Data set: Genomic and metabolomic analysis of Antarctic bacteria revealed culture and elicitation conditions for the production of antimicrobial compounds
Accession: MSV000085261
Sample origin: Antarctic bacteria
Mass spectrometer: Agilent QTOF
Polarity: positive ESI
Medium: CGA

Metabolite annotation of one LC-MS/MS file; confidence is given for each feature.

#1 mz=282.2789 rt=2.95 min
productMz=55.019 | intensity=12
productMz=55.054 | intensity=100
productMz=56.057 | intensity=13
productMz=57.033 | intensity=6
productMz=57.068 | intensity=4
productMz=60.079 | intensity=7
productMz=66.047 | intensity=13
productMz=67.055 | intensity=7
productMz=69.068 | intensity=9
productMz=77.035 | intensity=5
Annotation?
The ion is C18H36NO+. Class: Fatty Acyls.
Annotated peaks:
  55.019: C3H3O+
  55.054: C4H7+
  57.033: C3H5O+
  67.055: C5H7+
  69.068: C5H9+

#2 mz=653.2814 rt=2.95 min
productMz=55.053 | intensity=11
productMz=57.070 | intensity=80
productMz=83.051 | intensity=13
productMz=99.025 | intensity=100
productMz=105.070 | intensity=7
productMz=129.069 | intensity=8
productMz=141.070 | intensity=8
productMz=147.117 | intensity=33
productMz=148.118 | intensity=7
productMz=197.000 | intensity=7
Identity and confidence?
Ion C36H40F3N2O6+; neutral C36H39F3N2O6, RDBE 17; structure open.
Annotated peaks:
  55.053: C4H7+
  57.070: C4H9+
  99.025: C2H5F2O2+
  129.069: C10H9+

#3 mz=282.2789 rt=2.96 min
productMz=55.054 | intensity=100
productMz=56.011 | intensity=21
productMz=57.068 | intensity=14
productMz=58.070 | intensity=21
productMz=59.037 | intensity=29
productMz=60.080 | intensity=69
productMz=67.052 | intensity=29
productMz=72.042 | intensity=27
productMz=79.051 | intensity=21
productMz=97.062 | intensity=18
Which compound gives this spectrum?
The ion is C18H36NO+.
Annotated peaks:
  55.054: C4H7+
  57.068: C4H9+
  60.080: C3H10N+

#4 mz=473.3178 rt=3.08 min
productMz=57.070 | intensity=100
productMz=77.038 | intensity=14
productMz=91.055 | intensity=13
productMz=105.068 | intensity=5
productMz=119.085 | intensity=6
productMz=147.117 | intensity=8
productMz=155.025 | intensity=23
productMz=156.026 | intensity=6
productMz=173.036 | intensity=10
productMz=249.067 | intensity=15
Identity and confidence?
The ion is C29H46O3P+. Class: Benzene and substituted derivatives.
Annotated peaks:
  57.070: C4H9+
  77.038: C6H5+
  91.055: C7H7+
  105.068: C8H9+
  119.085: C9H11+
  147.117: C11H15+

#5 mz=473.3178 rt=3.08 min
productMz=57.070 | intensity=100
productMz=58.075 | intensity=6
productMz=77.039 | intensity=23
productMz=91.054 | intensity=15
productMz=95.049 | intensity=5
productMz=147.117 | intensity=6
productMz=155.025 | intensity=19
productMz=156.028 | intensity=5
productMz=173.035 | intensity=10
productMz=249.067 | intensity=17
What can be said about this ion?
The ion is C29H46O3P+. Class: Benzene and substituted derivatives.
Annotated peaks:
  57.070: C4H9+
  77.039: C6H5+
  91.054: C7H7+
  147.117: C11H15+
  173.035: C7H10O3P+

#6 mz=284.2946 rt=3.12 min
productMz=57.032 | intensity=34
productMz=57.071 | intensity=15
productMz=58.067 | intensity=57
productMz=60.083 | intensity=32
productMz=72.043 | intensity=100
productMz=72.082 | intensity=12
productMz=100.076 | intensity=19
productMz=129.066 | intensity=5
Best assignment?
The ion is C18H38NO+.
Annotated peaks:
  57.032: C3H5O+
  57.071: C4H9+
  72.043: C3H6NO+
  100.076: C5H10NO+

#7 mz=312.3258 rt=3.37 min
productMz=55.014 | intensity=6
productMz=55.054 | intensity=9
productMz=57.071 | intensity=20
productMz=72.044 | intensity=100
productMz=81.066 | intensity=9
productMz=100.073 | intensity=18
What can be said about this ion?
Likely formula C20H41NO ([M+H]+, ion C20H42NO+). Class: Fatty Acyls.
Annotated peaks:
  55.054: C4H7+
  57.071: C4H9+
  72.044: C3H6NO+
Candidates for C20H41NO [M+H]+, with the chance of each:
  N,N-dimethyloctadecanamide, CCCCCCCCCCCCCCCCCC(=O)N(C)C 0.43
  other 0.57
